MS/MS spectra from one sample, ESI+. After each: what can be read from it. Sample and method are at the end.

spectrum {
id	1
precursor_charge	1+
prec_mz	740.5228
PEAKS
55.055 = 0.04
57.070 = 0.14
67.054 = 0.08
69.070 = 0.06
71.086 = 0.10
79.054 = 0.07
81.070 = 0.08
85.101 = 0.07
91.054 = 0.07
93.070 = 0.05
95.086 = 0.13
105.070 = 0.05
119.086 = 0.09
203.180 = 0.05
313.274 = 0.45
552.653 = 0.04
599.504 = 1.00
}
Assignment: Lipid: PE 36:4 (C41H74NO8P, [M+H]+). It comes off at 945 s.
Peaks:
  55.055 C4H7+
  57.070 C4H9+
  67.054 C5H7+
  69.070 C5H9+
  71.086 C5H11+
  79.054 C6H7+
  81.070 C6H9+
  85.101 C6H13+
  91.054 C7H7+
  93.070 C7H9+
  95.086 C7H11+
  105.070 C8H9+
  119.086 C9H11+
  203.180 C15H23+
  313.274 C19H37O3+
  599.504 C39H67O4+

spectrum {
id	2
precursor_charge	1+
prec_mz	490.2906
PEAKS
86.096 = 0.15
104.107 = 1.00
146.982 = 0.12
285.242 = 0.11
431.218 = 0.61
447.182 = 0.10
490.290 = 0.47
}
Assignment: [M+Na]+ of LPC 14:0, C22H46NO7P; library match, given at the level the spectrum supports. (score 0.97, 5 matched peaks). It comes off at 947 s.
Peaks:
  86.096 C5H12N+
  104.107 C5H14NO+
  146.982 C2H5NaO4P+
  285.242 C17H33O3+
  431.218 C19H37NaO7P+
  490.290 C22H46NNaO7P+ precursor

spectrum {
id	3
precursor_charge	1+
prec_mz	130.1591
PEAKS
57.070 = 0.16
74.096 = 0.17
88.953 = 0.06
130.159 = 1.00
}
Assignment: Composition C8H20N+; not identified further. Likely class: Organonitrogen compounds. It comes off at 949 s.
Peaks:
  57.070 C4H9+
  74.096 C4H12N+
  130.159 C8H20N+ precursor

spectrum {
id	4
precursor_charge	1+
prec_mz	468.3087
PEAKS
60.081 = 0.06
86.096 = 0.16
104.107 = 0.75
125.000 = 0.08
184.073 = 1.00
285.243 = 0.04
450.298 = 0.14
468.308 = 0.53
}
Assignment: Fragments are those of a lysophosphatidylcholine. Mass fits LPC 14:0, C22H46NO7P, as [M+H]+. The spectrum gives chain length, not branching or attachment site. It comes off at 951 s.
Peaks:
  60.081 C3H10N+
  86.096 C5H12N+
  104.107 C5H14NO+
  125.000 C2H6O4P+
  184.073 C5H15NO4P+
  285.243 C17H33O3+
  450.298 C22H45NO6P+
  468.308 C22H47NO7P+ precursor

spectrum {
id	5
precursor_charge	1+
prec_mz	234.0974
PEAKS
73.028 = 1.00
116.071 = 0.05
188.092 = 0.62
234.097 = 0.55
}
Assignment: Composition C9H16NO6+; not identified further. It comes off at 952 s.
Chance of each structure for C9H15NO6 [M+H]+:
  2-[bis(2-formyloxyethyl)amino]ethyl formate, O=COCCN(CCOC=O)CCOC=O (0.42)
  3-[bis(2-formyloxyethyl)amino]propanoic acid, O=COCCN(CCOC=O)CCC(=O)O (0.05)
  3-[bis(2-carboxyethyl)amino]propanoic acid, O=C(O)CCN(CCC(=O)O)CCC(=O)O (0.04)
  something else (0.49)
Peaks:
  73.028 C3H5O2+
  116.071 C5H10NO2+
  188.092 C8H14NO4+
  234.097 C9H16NO6+ precursor

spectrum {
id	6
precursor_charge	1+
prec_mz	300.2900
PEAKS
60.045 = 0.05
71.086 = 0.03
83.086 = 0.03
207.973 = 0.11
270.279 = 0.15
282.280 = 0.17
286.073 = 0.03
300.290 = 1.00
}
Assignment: Likely formula C18H37NO2 ([M+H]+, ion C18H38NO2+). It comes off at 953 s.
Peaks:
  60.045 C2H6NO+
  71.086 C5H11+
  83.086 C6H11+
  270.279 C17H36NO+
  282.280 C18H36NO+
  300.290 C18H38NO2+ precursor

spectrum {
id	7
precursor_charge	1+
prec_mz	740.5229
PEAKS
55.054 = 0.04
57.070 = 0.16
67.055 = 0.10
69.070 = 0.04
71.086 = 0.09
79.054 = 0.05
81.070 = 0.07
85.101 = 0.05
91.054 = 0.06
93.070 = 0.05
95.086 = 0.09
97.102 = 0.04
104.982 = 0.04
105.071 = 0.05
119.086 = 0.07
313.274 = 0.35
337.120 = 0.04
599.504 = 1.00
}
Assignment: Level 3: PE 36:4 | C41H74NO8P | [M+H]+. Sum composition; the individual chains are not resolved. It comes off at 954 s.
Peaks:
  57.070 C4H9+
  67.055 C5H7+
  71.086 C5H11+
  79.054 C6H7+
  81.070 C6H9+
  85.101 C6H13+
  91.054 C7H7+
  93.070 C7H9+
  95.086 C7H11+
  97.102 C7H13+
  104.982 C2HO5+
  105.071 C8H9+
  119.086 C9H11+
  313.274 C19H37O3+
  599.504 C39H67O4+

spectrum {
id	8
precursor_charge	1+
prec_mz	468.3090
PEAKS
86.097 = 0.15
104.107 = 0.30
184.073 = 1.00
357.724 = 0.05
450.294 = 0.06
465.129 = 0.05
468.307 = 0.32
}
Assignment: Lipid: LPC 14:0 (C22H46NO7P, [M+H]+). It comes off at 955 s.
Peaks:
  86.097 C5H12N+
  104.107 C5H14NO+
  184.073 C5H15NO4P+
  468.307 C22H47NO7P+ precursor

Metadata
Instrument: Q Exactive HF
Preparation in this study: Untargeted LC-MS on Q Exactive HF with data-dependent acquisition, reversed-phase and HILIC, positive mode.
Sample metadata: method: reversed-phase LC, positive mode, DDA; run type: pooled QC
Dataset: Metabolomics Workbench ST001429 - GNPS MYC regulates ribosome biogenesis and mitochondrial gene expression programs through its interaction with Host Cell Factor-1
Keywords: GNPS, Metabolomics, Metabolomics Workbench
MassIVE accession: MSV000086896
